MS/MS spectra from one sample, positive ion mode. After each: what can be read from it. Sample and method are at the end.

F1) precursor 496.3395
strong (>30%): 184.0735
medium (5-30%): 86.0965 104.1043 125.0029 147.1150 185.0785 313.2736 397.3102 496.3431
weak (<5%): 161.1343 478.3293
The ion is C24H51NO7P+. Likely class: Glycerophospholipids. Eluted at 6.5 min.
Peaks: 86.0965 C5H12N+; 184.0735 C5H15NO4P+; 313.2736 C19H37O3+ loss of C5H14NO4P; 478.3293 C24H49NO6P+ loss of H2O; 496.3431 C24H51NO7P+ precursor

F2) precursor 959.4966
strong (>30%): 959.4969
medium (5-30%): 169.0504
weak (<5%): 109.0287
C49H76NaO17+; most likely C49H76O17 as [M+Na]+. No structure assigned. Another ion of the same compound would help confirm this. Eluted at 6.6 min.
Peaks: 109.0287 C6H5O2+; 169.0504 C8H9O4+; 959.4969 C49H76NaO17+ precursor

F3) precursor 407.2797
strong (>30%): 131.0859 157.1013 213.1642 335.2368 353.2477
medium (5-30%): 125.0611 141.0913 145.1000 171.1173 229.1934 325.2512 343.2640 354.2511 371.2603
C24H39O5+; most likely C24H38O5 as [M+H]+. No structure assigned. Likely class: Steroids and steroid derivatives. Eluted at 5.1 min.
Peaks: 131.0859 C10H11+; 141.0913 C8H13O2+; 157.1013 C12H13+; 171.1173 C13H15+; 213.1642 C16H21+ loss of C8H18O5; 335.2368 C24H31O+ loss of H8O4; 343.2640 C23H35O2+ loss of CH2O2 + H2O; 353.2477 C24H33O2+ loss of 3 H2O
Ranked candidates for C24H38O5 [M+H]+: CC(CCC(=O)O)C1CCC2C3C(=CC(O)C12C)C1(C)CCC(O)CC1CC3O (10%); 3alpha,12beta-Dihydroxy-11-oxo-5beta-cholan-24-oic Acid, CC(CCC(=O)O)C1CCC2C3CCC4CC(O)CCC4(C)C3C(=O)C(O)C12C (6%); CC(CCC(=O)O)C1CCC2C3C(O)CC4CC(O)CCC4(C)C3C(=O)CC12C (3%); not listed (81%)

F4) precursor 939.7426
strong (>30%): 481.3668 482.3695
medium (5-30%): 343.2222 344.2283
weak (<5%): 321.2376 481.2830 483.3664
The ion is C60H100NaO6+. Another ion of the same compound would help confirm this. Eluted at 7.3 min.
Peaks: 483.3664 C26H52NaO6+

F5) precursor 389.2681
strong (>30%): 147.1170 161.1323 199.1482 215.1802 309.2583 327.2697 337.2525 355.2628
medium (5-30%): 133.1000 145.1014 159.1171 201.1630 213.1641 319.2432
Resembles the [M+H-H2O]+ spectrum of 12-Ketolithocholic acid (CC(CCC(=O)O)C1CCC2C3CCC4CC(O)CCC4(C)C3CC(=O)C12C, m/z 373.2737); the precursor differs by +O. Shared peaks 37, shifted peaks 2. That gives C24H37O4+. Suggests an extra oxygen (hydroxylated or oxidized form). The formula is firmer than the structure. Eluted at 5.4 min.
Peaks: 145.1014 C11H13+; 147.1170 C11H15+; 159.1171 C12H15+; 161.1323 C12H17+; 199.1482 C15H19+ loss of C9H18O4; 201.1630 C15H21+ loss of C9H16O4; 213.1641 C16H21+ loss of C8H16O4; 215.1802 C16H23+ loss of C8H14O4; 309.2583 C23H33+ loss of CH4O4; 327.2697 C23H35O+ loss of CH2O3

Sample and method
Sample origin: Acinonyx jubatus
MS platform: maXis
Treatment: diet transition phase 3
Material: feces
Method: C18 UHPLC, maXis Q-TOF, positive mode
Extract: 50% methanol
Dataset: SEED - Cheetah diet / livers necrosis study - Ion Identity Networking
